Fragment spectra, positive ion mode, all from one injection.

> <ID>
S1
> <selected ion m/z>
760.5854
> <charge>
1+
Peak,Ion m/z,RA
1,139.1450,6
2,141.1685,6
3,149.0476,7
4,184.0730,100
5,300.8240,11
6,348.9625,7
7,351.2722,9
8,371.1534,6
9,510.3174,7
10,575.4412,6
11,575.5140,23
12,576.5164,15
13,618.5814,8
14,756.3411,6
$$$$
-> phosphatidylcholine; PC 34:1; C42H82NO8P; [M+H]+. Sum composition; the individual chains are not resolved. Observed at 7.6 min.
Annotated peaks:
- 184.0730 C5H15NO4P+
- 510.3174 C24H49NO8P+
- 575.4412 C32H64O6P+
- 618.5814 C40H76NO3+

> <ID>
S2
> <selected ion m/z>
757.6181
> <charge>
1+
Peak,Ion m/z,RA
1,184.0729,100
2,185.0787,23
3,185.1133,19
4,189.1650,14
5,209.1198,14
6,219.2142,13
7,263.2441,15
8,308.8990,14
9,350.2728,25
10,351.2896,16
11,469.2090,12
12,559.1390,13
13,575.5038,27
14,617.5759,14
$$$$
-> sphingomyelin; SM 38:2;O2; C43H85N2O6P; [M+H]+. Observed at 8.0 min.
Annotated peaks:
- 184.0729 C5H15NO4P+
- 189.1650 C14H21+

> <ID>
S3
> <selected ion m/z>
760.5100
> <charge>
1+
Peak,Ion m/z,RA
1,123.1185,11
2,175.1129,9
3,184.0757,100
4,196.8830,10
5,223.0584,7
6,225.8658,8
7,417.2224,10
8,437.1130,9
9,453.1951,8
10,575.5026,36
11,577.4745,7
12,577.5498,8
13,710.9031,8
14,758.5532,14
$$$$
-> phosphatidylserine; PS 34:2; C40H74NO10P; [M+H]+. Observed at 8.1 min.
Annotated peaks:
- 175.1129 C12H15O+
- 223.0584 C11H11O5+
- 575.5026 C37H67O4+
- 577.4745 C36H66O3P+

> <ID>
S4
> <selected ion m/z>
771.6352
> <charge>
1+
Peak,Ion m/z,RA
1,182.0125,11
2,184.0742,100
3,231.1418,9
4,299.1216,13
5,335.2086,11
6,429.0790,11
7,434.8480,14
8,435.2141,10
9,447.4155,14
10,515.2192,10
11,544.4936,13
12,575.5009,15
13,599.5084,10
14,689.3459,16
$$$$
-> SM 39:2;O2, C44H87N2O6P, [M+H]+; sphingomyelin by its class-specific fragments. Observed at 8.2 min.

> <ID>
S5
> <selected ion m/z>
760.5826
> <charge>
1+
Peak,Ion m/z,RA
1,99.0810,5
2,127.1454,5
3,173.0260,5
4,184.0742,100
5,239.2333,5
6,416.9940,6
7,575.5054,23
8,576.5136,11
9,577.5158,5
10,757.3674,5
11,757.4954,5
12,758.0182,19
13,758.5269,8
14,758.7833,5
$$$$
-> Fragments are those of a phosphatidylcholine. Mass fits PC 34:1, C42H82NO8P, as [M+H]+. Observed at 8.6 min.
Annotated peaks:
- 99.0810 C6H11O+

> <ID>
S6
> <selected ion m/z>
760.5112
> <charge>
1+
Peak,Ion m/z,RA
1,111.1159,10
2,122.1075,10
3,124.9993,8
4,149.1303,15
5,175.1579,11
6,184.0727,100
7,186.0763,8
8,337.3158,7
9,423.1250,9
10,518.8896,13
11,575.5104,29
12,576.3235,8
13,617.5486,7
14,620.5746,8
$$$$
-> Lipid PS 34:2 (C40H74NO10P, [M+H]+); chains and positions are not fixed. Confidence 0.90. Observed at 8.7 min.
Annotated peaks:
- 111.1159 C8H15+
- 124.9993 C2H6O4P+
- 184.0727 C5H15NO4P+
- 576.3235 C28H51NO9P+

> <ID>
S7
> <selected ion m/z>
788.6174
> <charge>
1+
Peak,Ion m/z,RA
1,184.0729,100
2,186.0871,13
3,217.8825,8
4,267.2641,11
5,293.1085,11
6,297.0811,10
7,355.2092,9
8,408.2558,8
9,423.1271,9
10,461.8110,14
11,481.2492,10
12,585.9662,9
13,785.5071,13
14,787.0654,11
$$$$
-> phosphatidylcholine; PC 36:1; C44H86NO8P; [M+H]+. Observed at 9.4 min.
Annotated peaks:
- 184.0729 C5H15NO4P+
- 186.0871 C5H17NO4P+

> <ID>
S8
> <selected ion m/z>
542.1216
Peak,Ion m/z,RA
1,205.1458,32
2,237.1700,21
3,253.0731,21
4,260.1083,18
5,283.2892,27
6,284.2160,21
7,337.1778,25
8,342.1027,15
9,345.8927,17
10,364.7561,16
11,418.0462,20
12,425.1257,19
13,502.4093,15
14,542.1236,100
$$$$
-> Not annotated. Observed at 9.8 min.

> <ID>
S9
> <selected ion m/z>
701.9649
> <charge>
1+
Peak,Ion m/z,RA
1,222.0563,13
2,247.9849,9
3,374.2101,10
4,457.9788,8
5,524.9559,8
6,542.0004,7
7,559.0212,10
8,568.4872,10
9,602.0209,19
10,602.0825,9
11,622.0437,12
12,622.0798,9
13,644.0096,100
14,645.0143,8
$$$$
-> Level 4: C20H23BrFNO18 | [M+K]+. Observed at 13.4 min.
Annotated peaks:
- 622.0437 C20H22FKNO18+
- 644.0096 C20H23BrNO18+

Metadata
Acquired on: maXis
This injection: method: C18 UHPLC, maXis Q-TOF ESI; run type: blank
Data set: 20180213 NSF FGA metadata MassIVE
Keywords: Fungus-growing Ants, Trachymyrmex septentrionalis
Repository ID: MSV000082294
